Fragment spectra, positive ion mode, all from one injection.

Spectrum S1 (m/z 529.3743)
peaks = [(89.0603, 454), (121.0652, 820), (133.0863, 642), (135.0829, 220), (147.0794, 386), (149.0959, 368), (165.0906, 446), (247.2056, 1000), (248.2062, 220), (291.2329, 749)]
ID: Likely formula C29H52O8 ([M+H]+, ion C29H53O8+). Estimated probability 0.91. Retention 465 s.
Annotated peaks: m/z 121.0652 C8H9O+; m/z 149.0959 C10H13O+; m/z 165.0906 C10H13O2+; m/z 247.2056 C17H27O+
Ranked candidates for C29H52O8 [M+H]+: CCCCCCCCCc1ccc(OCCOCCOCCOCCOCCOCCOCCO)cc1 (0.38); CCCCCCC(C)(C)c1ccc(OCCOCCOCCOCCOCCOCCOCCO)cc1 (0.07); CCCCCCCCCc1ccccc1OCCOCCOCCOCCOCCOCCOCCO (0.05); none of these (0.50)

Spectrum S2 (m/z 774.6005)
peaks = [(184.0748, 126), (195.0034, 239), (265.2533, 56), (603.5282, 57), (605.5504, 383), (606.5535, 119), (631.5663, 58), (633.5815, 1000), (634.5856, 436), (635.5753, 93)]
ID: The ion is C43H85NO8P+. Class: Glycerophospholipids. Estimated probability 0.99. Retention 582 s.
Annotated peaks: m/z 184.0748 C12H10NO+; m/z 265.2533 C18H33O+; m/z 605.5504 C39H73O4+; m/z 631.5663 C41H75O4+; m/z 633.5815 C41H77O4+; m/z 635.5753 C37H80O5P+

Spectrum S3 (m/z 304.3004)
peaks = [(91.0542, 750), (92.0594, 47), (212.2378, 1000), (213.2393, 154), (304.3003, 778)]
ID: [M]+ of C21H38N: Benzododecinium, CCCCCCCCCCCC[N+](C)(C)Cc1ccccc1, or an isomer much like it. Class: Benzene and substituted derivatives. Estimated probability 0.97. Retention 414 s.
Annotated peaks: m/z 91.0542 C7H7+; m/z 212.2378 C14H30N+ (C7H8 lost); m/z 304.3003 precursor
Ranked candidates for C21H38N [M]+: Benzododecinium, CCCCCCCCCCCC[N+](C)(C)Cc1ccccc1 (0.97); none of these (0.03)

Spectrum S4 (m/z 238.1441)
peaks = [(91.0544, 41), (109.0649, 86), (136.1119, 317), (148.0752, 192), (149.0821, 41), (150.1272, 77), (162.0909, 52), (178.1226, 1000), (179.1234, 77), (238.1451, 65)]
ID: Likely formula C13H19NO3 ([M+H]+, ion C13H20NO3+). Estimated probability 0.85. Retention 326 s.
Annotated peaks: m/z 91.0544 C7H7+; m/z 109.0649 C7H9O+; m/z 136.1119 C9H14N+; m/z 148.0752 C9H10NO+ (C4H10O2 lost); m/z 150.1272 C10H16N+ (C3H4O3 lost); m/z 162.0909 C10H12NO+ (C3H8O2 lost); m/z 178.1226 C11H16NO+ (C2H4O2 lost); m/z 238.1451 precursor

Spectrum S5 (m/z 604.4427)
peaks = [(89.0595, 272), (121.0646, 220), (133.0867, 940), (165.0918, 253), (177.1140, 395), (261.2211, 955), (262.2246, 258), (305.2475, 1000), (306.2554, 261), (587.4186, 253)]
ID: The ion is C32H62NO9+. Estimated probability 0.93. Retention 478 s.
Annotated peaks: m/z 121.0646 C8H9O+; m/z 165.0918 C10H13O2+; m/z 261.2211 C18H29O+; m/z 305.2475 C20H33O2+; m/z 306.2554 C20H34O2+•

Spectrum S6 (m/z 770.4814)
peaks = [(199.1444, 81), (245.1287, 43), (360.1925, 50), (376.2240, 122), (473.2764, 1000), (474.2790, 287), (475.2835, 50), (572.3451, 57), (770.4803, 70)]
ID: Likely formula C40H63N7O8 ([M+H]+, ion C40H64N7O8+). Class: Polypeptides. Estimated probability 0.96. Retention 286 s.
Annotated peaks: m/z 199.1444 C10H19N2O2+; m/z 245.1287 C14H17N2O2+; m/z 473.2764 C25H37N4O5+; m/z 572.3451 C30H46N5O6+; m/z 770.4803 precursor
Ranked candidates for C40H63N7O8 [M+H]+: CC(C)CC(NC(=O)C(Cc1ccccc1)NC(=O)C1CCCN1C(=O)C1CCCN1C(=O)C(NC(=O)C(NC(=O)C(N)C(C)C)C(C)C)C(C)C)C(=O)O (in silico) (0.15); none of these (0.85)

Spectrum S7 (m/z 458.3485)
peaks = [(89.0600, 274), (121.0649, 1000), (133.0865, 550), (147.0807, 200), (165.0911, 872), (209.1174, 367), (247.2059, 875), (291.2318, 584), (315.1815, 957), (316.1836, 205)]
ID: Likely formula C25H44O6 ([M+NH4]+, ion C25H48NO6+). Class: Benzene and substituted derivatives. Estimated probability 0.96. Retention 455 s.
Annotated peaks: m/z 121.0649 C8H9O+; m/z 147.0807 C10H11O+; m/z 165.0911 C10H13O2+; m/z 209.1174 C12H17O3+; m/z 247.2059 C17H27O+
Ranked candidates for C25H44O6 [M+NH4]+: CCCCCCC(C)(C)c1ccc(OCCOCCOCCOCCOCCO)cc1 (0.43); CCCCCCCCCc1ccc(OCCOCCOCCOCCOCCO)cc1 (0.11); CCCCCC(C)(CC)c1ccc(OCCOCCOCCOCCOCCO)cc1 (0.04); CCC(C)CCC(CC)c1ccc(OCCOCCOCCOCCOCCO)cc1 (0.04); none of these (0.38)

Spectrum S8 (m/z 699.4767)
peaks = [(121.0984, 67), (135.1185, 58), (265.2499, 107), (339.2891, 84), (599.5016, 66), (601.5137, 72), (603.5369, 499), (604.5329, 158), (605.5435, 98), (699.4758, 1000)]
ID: Unassigned. Retention 572 s.

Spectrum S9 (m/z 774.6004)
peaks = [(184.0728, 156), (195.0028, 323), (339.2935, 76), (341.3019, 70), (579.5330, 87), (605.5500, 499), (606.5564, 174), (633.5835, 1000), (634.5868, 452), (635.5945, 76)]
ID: The ion is C43H85NO8P+. Class: Glycerophospholipids. Estimated probability 0.99. Retention 548 s.
Annotated peaks: m/z 184.0728 C5H15NO4P+; m/z 579.5330 C37H71O4+; m/z 605.5500 C39H73O4+; m/z 633.5835 C41H77O4+

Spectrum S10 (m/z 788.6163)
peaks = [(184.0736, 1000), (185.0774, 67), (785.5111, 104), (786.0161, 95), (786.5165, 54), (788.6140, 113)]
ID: Level 3: PC 36:1 | C44H86NO8P | [M+H]+. Only the total of carbons and double bonds is known. Retention 629 s.
Annotated peaks: m/z 184.0736 C5H15NO4P+; m/z 788.6140 precursor

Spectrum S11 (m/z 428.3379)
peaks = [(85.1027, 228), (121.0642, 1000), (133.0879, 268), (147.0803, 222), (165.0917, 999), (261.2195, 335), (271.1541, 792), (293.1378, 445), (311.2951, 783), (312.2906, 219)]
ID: The ion is C24H46NO5+. This ion alone may not settle the call. Estimated probability 0.91. Retention 480 s.
Annotated peaks: m/z 121.0642 C8H9O+; m/z 147.0803 C10H11O+; m/z 165.0917 C10H13O2+; m/z 271.1541 C14H23O5+; m/z 311.2951 C20H39O2+; m/z 312.2906 C19H38NO2+

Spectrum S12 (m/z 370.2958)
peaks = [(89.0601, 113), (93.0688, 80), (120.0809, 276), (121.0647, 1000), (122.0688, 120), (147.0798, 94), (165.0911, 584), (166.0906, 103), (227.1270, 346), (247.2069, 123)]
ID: The ion is C21H40NO4+. Class: Phenol ethers. Estimated probability 1.00. Retention 466 s.
Annotated peaks: m/z 121.0647 C8H9O+; m/z 147.0798 C10H11O+; m/z 165.0911 C10H13O2+; m/z 227.1270 C12H19O4+

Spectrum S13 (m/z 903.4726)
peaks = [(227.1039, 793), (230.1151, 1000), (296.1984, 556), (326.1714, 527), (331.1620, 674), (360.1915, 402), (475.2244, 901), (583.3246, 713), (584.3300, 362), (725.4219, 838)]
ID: Unassigned. Retention 296 s.

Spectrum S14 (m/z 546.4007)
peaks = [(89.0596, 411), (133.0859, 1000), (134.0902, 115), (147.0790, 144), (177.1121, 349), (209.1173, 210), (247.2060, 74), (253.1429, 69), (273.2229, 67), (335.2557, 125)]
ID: Likely formula C29H52O8 ([M+NH4]+, ion C29H56NO8+). Class: Benzene and substituted derivatives. Estimated probability 0.95. Retention 428 s.
Annotated peaks: m/z 209.1173 C12H17O3+; m/z 247.2060 C17H27O+; m/z 253.1429 C14H21O4+
Ranked candidates for C29H52O8 [M+NH4]+: CCCCCCC(C)(C)c1ccc(OCCOCCOCCOCCOCCOCCOCCO)cc1 (0.31); CCCCCCCCCc1ccc(OCCOCCOCCOCCOCCOCCOCCO)cc1 (0.23); none of these (0.46)

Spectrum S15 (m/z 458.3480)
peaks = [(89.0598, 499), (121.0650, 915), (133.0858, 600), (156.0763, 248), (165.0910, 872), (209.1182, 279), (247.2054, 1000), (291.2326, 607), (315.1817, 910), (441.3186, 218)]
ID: The ion is C25H48NO6+. Class: Benzene and substituted derivatives. Estimated probability 1.00. Retention 453 s.
Annotated peaks: m/z 121.0650 C8H9O+; m/z 165.0910 C10H13O2+; m/z 209.1182 C12H17O3+; m/z 247.2054 C17H27O+

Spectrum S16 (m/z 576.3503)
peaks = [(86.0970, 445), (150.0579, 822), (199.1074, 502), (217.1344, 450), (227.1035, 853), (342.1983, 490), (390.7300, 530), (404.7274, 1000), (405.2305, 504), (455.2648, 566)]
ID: Unassigned. Retention 273 s.

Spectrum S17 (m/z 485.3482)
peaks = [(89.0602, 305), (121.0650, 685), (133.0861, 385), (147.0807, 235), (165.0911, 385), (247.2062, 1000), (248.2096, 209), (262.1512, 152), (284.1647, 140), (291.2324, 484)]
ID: Likely formula C27H48O7 ([M+H]+, ion C27H49O7+). Class: Phenol ethers. Estimated probability 0.93. Retention 459 s.
Annotated peaks: m/z 121.0650 C8H9O+; m/z 147.0807 C10H11O+; m/z 165.0911 C10H13O2+; m/z 247.2062 C17H27O+; m/z 291.2324 C19H31O2+
Ranked candidates for C27H48O7 [M+H]+: CCCCCCCCCc1ccc(OCCOCCOCCOCCOCCOCCO)cc1 (0.44); CCCCCCC(C)(C)c1ccc(OCCOCCOCCOCCOCCOCCO)cc1 (0.11); CCCCCCCCCc1ccccc1OCCOCCOCCOCCOCCOCCO (0.09); CCC(C)CCC(CC)c1ccc(OCCOCCOCCOCCOCCOCCO)cc1 (0.05); none of these (0.31)

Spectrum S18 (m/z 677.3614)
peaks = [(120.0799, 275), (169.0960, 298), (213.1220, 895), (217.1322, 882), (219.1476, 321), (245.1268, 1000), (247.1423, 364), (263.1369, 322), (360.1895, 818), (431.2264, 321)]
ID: No confident match or formula. Retention 262 s.

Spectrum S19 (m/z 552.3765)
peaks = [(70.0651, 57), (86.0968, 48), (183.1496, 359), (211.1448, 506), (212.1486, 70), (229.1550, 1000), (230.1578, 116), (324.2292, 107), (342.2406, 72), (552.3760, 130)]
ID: Likely formula C28H49N5O6 ([M+H]+, ion C28H50N5O6+). Class: Carboxylic acids and derivatives. Estimated probability 0.98. Retention 272 s.
Annotated peaks: m/z 70.0651 C4H8N+; m/z 86.0968 C5H12N+; m/z 183.1496 C10H19N2O+; m/z 211.1448 C11H19N2O2+; m/z 229.1550 C11H21N2O3+; m/z 552.3760 precursor
Ranked candidates for C28H49N5O6 [M+H]+: CC(C)CC(N)C(=O)N1CCCC1C(=O)NC(CC(C)C)C(=O)N1CCCC1C(=O)NC(CC(C)C)C(=O)O (0.33); CCC(C)C(N)C(=O)N1CCCC1C(=O)NC(C(=O)N1CCCC1C(=O)NC(C(=O)O)C(C)CC)C(C)CC (in silico) (0.10); none of these (0.57)

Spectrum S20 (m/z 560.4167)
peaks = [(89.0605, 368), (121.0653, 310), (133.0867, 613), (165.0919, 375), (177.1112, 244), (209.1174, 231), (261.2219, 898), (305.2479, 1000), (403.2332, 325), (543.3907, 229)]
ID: Likely formula C30H54O8 ([M+NH4]+, ion C30H58NO8+). Estimated probability 0.94. Retention 478 s.
Annotated peaks: m/z 121.0653 C8H9O+; m/z 165.0919 C10H13O2+; m/z 209.1174 C12H17O3+; m/z 261.2219 C18H29O+; m/z 305.2479 C20H33O2+; m/z 403.2332 C20H35O8+; m/z 543.3907 C30H55O8+ (NH3 lost)
Ranked candidates for C30H54O8 [M+NH4]+: CCCCCCCCCCc1ccc(OCCOCCOCCOCCOCCOCCOCCO)cc1 (in silico) (0.12); none of these (0.88)

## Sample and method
Source given for the study: food metagenome
Acquired on: maXis
Study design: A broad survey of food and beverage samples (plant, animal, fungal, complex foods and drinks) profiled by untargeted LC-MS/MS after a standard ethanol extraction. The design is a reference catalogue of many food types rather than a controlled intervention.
Sample metadata: method: C18 reverse phase UHPLC, ESI positive, Bruker maXis impact HD; extract: ethanol-water (19:1); material: Cheese_cow_semi_hard_or_soft; setting: solid material, frozen
Dataset: GFOP - Food - Beverage - Data set 1
MassIVE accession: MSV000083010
